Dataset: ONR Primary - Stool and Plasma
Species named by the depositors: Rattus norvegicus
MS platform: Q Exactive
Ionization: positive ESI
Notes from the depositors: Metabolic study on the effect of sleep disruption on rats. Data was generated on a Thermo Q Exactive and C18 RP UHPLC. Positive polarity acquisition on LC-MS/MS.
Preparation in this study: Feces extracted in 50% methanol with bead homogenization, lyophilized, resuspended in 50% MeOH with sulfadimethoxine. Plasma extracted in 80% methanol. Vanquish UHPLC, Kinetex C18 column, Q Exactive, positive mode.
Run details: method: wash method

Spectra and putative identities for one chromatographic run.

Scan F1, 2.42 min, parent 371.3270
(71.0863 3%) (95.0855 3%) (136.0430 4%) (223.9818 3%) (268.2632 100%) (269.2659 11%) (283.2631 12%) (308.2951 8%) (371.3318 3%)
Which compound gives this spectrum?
Composition C21H43N2O3+; not identified further.
Annotated peaks: 371.3318: precursor; 308.2951: C20H38NO+; 283.2631: C18H35O2+; 268.2632: C17H34NO+

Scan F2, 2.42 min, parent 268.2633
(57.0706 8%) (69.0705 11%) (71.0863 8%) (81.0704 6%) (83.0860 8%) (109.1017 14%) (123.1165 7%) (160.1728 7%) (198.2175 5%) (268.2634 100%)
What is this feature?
Composition C17H34NO+; not identified further.
Annotated peaks: 268.2634: precursor; 123.1165: C9H15+; 109.1017: C8H13+; 83.0860: C6H11+; 81.0704: C6H9+; 71.0863: C5H11+; 69.0705: C5H9+; 57.0706: C4H9+

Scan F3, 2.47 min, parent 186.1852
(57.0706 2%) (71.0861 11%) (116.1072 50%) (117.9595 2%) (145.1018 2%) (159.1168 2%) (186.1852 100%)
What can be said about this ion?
Ion C11H24NO+, likely [M+H]+ of C11H23NO; structure open.
Possible structures for C11H23NO [M+H]+ (probability): 18% 4-methyl-N-(2-methylbutyl)pentanamide, CCC(C)CNC(=O)CCC(C)C; 13% CCC(C)CNC(=O)C(C)C(C)C (in silico); 11% N-[(2S)-2-methylbutyl]hexanamide, CCCCCC(=O)NCC(C)CC; 5% N-pentylhexanamide, CCCCCNC(=O)CCCCC; 3% 3-methyl-N-(2-methylbutyl)pentanamide, CCC(C)CNC(=O)CC(C)CC; 50% none of these
Annotated peaks: 186.1852: precursor; 116.1072: C6H14NO+; 71.0861: C5H11+

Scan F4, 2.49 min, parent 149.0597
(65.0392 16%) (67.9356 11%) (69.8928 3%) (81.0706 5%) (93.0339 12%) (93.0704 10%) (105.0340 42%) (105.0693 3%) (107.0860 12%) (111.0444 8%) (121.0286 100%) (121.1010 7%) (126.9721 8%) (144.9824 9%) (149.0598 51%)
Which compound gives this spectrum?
Composition C9H9O2+; not identified further.
Annotated peaks: 149.0598: precursor; 121.0286: C7H5O2+; 111.0444: C6H7O2+; 105.0340: C7H5O+; 93.0704: C7H9+; 93.0339: C6H5O+; 65.0392: C5H5+

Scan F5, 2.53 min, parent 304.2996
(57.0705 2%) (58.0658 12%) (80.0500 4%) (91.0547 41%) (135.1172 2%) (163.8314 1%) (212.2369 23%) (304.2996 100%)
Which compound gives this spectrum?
Benzododecinium, CCCCCCCCCCCC[N+](C)(C)Cc1ccccc1 or a close isomer (C21H38N, [M]+).
Possible structures for C21H38N [M]+ (probability): 48% Benzododecinium, CCCCCCCCCCCC[N+](C)(C)Cc1ccccc1; 52% none of these
Annotated peaks: 304.2996: precursor; 212.2369: C14H30N+; 91.0547: C7H7+; 80.0500: C5H6N+; 58.0658: C3H8N+; 57.0705: C4H9+

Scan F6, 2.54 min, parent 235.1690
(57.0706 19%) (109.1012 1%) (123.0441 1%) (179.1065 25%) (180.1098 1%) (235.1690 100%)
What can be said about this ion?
Composition C15H23O2+; not identified further.
Annotated peaks: 235.1690: precursor; 179.1065: C11H15O2+; 123.0441: C7H7O2+; 57.0706: C4H9+

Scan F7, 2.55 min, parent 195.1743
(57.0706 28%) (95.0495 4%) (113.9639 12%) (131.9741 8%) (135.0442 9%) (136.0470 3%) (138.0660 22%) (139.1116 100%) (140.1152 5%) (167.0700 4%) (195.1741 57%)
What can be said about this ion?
Ion C13H23O+, likely [M+H]+ of C13H22O; structure open.
Annotated peaks: 195.1741: precursor; 139.1116: C9H15O+; 57.0706: C4H9+

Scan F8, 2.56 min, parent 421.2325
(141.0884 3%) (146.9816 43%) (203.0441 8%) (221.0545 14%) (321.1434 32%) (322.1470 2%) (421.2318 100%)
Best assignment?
Ion C18H39NaO7P+, likely [M+Na]+ of C18H39O7P; structure open.
Annotated peaks: 421.2318: precursor; 321.1434: C12H27NaO6P+; 221.0545: C6H15NaO5P+; 203.0441: C6H13NaO4P+; 146.9816: C2H5NaO4P+; 141.0884: C6H14NaO2+

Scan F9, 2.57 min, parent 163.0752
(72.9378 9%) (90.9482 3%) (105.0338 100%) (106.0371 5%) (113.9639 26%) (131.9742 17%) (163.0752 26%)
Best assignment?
Composition C10H11O2+; not identified further.
Possible structures (probability): 30% Benzoylacetone, CC(=O)CC(=O)c1ccccc1 as [M+H]+; 6% Allyl benzoate, C=CCOC(=O)c1ccccc1 as [M+H]+; 5% 2-hydroxypropyl benzoate, CC(O)COC(=O)c1ccccc1 as [M+H-H2O]+; 3% 3-hydroxypropyl benzoate, O=C(OCCCO)c1ccccc1 as [M+H-H2O]+; 56% none of these
Annotated peaks: 163.0752: precursor; 105.0338: C7H5O+

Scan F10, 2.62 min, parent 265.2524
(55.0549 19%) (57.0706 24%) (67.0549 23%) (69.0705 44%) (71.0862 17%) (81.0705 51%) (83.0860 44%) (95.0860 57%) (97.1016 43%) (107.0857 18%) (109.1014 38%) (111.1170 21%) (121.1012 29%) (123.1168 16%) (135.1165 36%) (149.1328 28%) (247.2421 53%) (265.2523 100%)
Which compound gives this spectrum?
[M+H-H2O]+ of FA 18:1, C18H34O2; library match, given at the level the spectrum supports.
Annotated peaks: 265.2523: precursor; 247.2421: C18H31+; 149.1328: C11H17+; 135.1165: C10H15+; 123.1168: C9H15+; 121.1012: C9H13+; 111.1170: C8H15+; 109.1014: C8H13+; 107.0857: C8H11+; 97.1016: C7H13+; 95.0860: C7H11+; 83.0860: C6H11+; 81.0705: C6H9+; 71.0862: C5H11+; 69.0705: C5H9+; 67.0549: C5H7+; 57.0706: C4H9+; 55.0549: C4H7+

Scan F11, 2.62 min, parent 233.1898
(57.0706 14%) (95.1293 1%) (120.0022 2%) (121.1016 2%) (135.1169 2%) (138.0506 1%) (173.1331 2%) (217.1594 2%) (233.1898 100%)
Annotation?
Composition C16H25O+; not identified further.
Annotated peaks: 233.1898: precursor; 217.1594: C15H21O+; 173.1331: C13H17+; 135.1169: C10H15+; 121.1016: C9H13+; 57.0706: C4H9+

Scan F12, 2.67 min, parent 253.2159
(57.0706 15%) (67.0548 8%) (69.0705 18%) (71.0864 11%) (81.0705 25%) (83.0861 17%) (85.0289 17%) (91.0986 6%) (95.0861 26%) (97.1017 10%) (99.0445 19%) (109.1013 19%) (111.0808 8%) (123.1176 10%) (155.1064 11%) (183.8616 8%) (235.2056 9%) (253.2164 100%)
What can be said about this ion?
Composition C16H29O2+; not identified further.
Annotated peaks: 253.2164: precursor; 235.2056: C16H27O+; 155.1064: C9H15O2+; 123.1176: C9H15+; 111.0808: C7H11O+; 109.1013: C8H13+; 99.0445: C5H7O2+; 97.1017: C7H13+; 95.0861: C7H11+; 85.0289: C4H5O2+; 83.0861: C6H11+; 81.0705: C6H9+; 71.0864: C5H11+; 69.0705: C5H9+; 67.0548: C5H7+; 57.0706: C4H9+

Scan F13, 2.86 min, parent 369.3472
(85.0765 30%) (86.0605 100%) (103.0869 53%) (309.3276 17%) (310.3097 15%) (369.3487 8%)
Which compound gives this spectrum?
Ion C22H45N2O2+, likely [M+H]+ of C22H44N2O2; structure open.
Possible structures for C22H44N2O2 [M+H]+ (probability): 17% CCCCCCCCCCCCCCCCCC(=O)NCCNC(C)=O (in silico); 83% none of these
Annotated peaks: 369.3487: precursor; 310.3097: C20H40NO+; 309.3276: C20H41N2+; 103.0869: C4H11N2O+; 86.0605: C4H8NO+; 85.0765: C4H9N2+

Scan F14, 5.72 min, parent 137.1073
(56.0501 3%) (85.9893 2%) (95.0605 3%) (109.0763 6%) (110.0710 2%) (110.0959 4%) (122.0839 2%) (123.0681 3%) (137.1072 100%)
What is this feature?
Ion C8H13N2+, likely [M+H]+ of C8H12N2; structure open.
Possible structures for C8H12N2 [M+H]+ (probability): 49% 2-ethyl-3,5-dimethylpyrazine, CCc1ncc(C)nc1C; 16% 3-Ethyl-2,5-dimethylpyrazine, CCc1nc(C)cnc1C; 10% 2-Isopropyl-5-methylpyrazine, Cc1cnc(C(C)C)cn1; 25% none of these
Annotated peaks: 137.1072: precursor; 122.0839: C7H10N2+•; 110.0959: C7H12N+; 109.0763: C6H9N2+; 95.0605: C5H7N2+; 56.0501: C3H6N+

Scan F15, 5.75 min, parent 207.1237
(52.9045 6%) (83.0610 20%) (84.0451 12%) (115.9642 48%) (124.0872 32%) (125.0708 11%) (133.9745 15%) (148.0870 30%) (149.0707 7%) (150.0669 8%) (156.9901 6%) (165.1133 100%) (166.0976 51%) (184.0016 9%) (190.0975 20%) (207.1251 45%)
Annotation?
Composition C10H15N4O+; not identified further.
Annotated peaks: 207.1251: precursor; 190.0975: C10H12N3O+; 166.0976: C8H12N3O+; 165.1133: C8H13N4+; 150.0669: C7H8N3O+; 149.0707: C8H9N2O+; 148.0870: C8H10N3+; 125.0708: C6H9N2O+; 124.0872: C6H10N3+; 84.0451: C4H6NO+; 83.0610: C4H7N2+

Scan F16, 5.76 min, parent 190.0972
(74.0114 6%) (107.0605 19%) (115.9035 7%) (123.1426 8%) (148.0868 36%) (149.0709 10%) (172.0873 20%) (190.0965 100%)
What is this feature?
Composition C10H12N3O+; not identified further.
Annotated peaks: 190.0965: precursor; 172.0873: C10H10N3+; 149.0709: C8H9N2O+; 148.0868: C8H10N3+; 107.0605: C6H7N2+

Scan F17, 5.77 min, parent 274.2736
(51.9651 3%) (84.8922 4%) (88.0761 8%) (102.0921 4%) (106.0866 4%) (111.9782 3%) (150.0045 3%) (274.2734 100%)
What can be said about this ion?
Composition C16H36NO2+; not identified further.
Possible structures (probability): 30% Palmitic acid, CCCCCCCCCCCCCCCC(=O)O as [M+NH4]+; 29% Lauryldiethanolamine, CCCCCCCCCCCCN(CCO)CCO as [M+H]+; 41% none of these
Annotated peaks: 274.2734: precursor; 106.0866: C4H12NO2+; 102.0921: C5H12NO+; 88.0761: C4H10NO+

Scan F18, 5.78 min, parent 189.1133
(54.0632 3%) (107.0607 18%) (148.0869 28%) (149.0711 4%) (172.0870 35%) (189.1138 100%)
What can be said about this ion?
Composition C10H13N4+; not identified further.
Annotated peaks: 189.1138: precursor; 172.0870: C10H10N3+; 148.0869: C8H10N3+; 107.0607: C6H7N2+

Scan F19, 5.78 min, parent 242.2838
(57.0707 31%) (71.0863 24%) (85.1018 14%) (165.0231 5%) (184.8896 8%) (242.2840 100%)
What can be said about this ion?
Composition C16H36N+; not identified further.
Annotated peaks: 242.2840: precursor; 85.1018: C6H13+; 71.0863: C5H11+; 57.0707: C4H9+

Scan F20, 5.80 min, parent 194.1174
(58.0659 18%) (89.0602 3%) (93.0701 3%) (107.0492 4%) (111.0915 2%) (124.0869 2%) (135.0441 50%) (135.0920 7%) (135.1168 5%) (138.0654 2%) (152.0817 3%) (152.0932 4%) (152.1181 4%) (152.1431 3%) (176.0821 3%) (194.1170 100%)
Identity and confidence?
Composition C11H16NO2+; not identified further.
Possible structures for C11H16NO2 [M]+ (probability): 21% (4-carboxyphenyl)methyl-trimethylazanium, C[N+](C)(C)Cc1ccc(C(=O)O)cc1; 79% none of these
Annotated peaks: 194.1170: precursor; 135.1168: C10H15+; 135.0441: C8H7O2+; 107.0492: C7H7O+; 93.0701: C7H9+; 58.0659: C3H8N+

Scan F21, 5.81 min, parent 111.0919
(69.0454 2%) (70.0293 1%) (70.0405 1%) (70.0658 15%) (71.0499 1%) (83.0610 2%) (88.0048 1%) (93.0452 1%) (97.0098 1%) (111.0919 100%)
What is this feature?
Composition C6H11N2+; not identified further.
Annotated peaks: 111.0919: precursor; 83.0610: C4H7N2+; 70.0658: C4H8N+; 69.0454: C3H5N2+

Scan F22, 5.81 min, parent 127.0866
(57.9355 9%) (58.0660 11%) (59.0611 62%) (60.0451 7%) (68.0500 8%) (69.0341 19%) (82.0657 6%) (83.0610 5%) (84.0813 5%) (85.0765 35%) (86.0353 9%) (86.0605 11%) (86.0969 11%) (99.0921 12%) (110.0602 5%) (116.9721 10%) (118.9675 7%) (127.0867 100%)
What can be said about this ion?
Composition C6H11N2O+; not identified further.
Annotated peaks: 127.0867: precursor; 110.0602: C6H8NO+; 99.0921: C5H11N2+; 86.0605: C4H8NO+; 85.0765: C4H9N2+; 84.0813: C5H10N+; 83.0610: C4H7N2+; 82.0657: C5H8N+; 69.0341: C4H5O+; 68.0500: C4H6N+; 60.0451: C2H6NO+; 59.0611: C2H7N2+; 58.0660: C3H8N+

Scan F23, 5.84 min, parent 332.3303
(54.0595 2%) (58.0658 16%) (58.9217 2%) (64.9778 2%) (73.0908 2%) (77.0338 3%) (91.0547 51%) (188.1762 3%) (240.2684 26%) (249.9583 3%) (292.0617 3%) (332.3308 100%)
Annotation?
Benzyl-dimethyl-tetradecylammonium, CCCCCCCCCCCCCC[N+](C)(C)Cc1ccccc1 or a close isomer (C23H42N, [M]+). Likely class: Benzene and substituted derivatives.
Possible structures for C23H42N [M]+ (probability): 47% Benzyl-dimethyl-tetradecylammonium, CCCCCCCCCCCCCC[N+](C)(C)Cc1ccccc1; 53% none of these
Annotated peaks: 332.3308: precursor; 240.2684: C16H34N+; 91.0547: C7H7+; 58.0658: C3H8N+

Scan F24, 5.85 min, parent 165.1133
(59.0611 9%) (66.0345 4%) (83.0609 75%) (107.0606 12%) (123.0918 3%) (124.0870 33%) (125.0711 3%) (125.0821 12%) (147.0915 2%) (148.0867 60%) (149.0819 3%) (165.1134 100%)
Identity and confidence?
Composition C8H13N4+; not identified further.
Annotated peaks: 165.1134: precursor; 148.0867: C8H10N3+; 125.0821: C5H9N4+; 124.0870: C6H10N3+; 123.0918: C7H11N2+; 107.0606: C6H7N2+; 83.0609: C4H7N2+; 66.0345: C4H4N+; 59.0611: C2H7N2+

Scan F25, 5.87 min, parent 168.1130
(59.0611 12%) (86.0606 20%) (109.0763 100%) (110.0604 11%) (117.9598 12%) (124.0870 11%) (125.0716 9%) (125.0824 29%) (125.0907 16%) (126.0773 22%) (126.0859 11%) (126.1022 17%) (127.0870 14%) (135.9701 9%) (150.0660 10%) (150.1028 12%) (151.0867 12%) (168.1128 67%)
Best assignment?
Ion C8H14N3O+, likely [M+H]+ of C8H13N3O; structure open.
Annotated peaks: 168.1128: precursor; 151.0867: C8H11N2O+; 150.1028: C8H12N3+; 127.0870: C6H11N2O+; 126.1022: C6H12N3+; 125.0716: C6H9N2O+; 124.0870: C6H10N3+; 110.0604: C6H8NO+; 109.0763: C6H9N2+; 86.0606: C4H8NO+; 59.0611: C2H7N2+

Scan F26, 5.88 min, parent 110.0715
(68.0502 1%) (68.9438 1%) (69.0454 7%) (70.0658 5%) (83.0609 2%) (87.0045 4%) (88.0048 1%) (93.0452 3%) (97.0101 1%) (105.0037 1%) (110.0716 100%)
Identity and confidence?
Composition C5H8N3+; not identified further.
Annotated peaks: 110.0716: precursor; 93.0452: C5H5N2+; 83.0609: C4H7N2+; 70.0658: C4H8N+; 69.0454: C3H5N2+; 68.0502: C4H6N+

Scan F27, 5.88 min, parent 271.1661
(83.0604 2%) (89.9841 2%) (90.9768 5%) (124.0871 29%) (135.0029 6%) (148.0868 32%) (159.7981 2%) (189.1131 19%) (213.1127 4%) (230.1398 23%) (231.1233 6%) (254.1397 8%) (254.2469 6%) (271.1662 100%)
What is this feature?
Composition C14H19N6+; not identified further. This ion alone may not settle the call.
Annotated peaks: 271.1662: precursor; 254.1397: C14H16N5+; 230.1398: C12H16N5+; 189.1131: C10H13N4+; 148.0868: C8H10N3+; 124.0871: C6H10N3+; 83.0604: C4H7N2+

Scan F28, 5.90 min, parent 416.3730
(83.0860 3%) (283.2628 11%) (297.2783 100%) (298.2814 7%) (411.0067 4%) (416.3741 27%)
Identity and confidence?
Composition C24H50NO4+; not identified further.
Annotated peaks: 416.3741: precursor; 297.2783: C19H37O2+; 283.2628: C18H35O2+

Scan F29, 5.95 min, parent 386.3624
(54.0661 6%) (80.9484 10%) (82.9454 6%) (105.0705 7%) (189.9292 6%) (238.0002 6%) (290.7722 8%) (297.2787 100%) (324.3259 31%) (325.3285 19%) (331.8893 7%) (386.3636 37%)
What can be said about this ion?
Composition C23H48NO3+; not identified further.
Annotated peaks: 386.3636: precursor; 324.3259: C21H42NO+; 297.2787: C19H37O2+; 105.0705: C8H9+
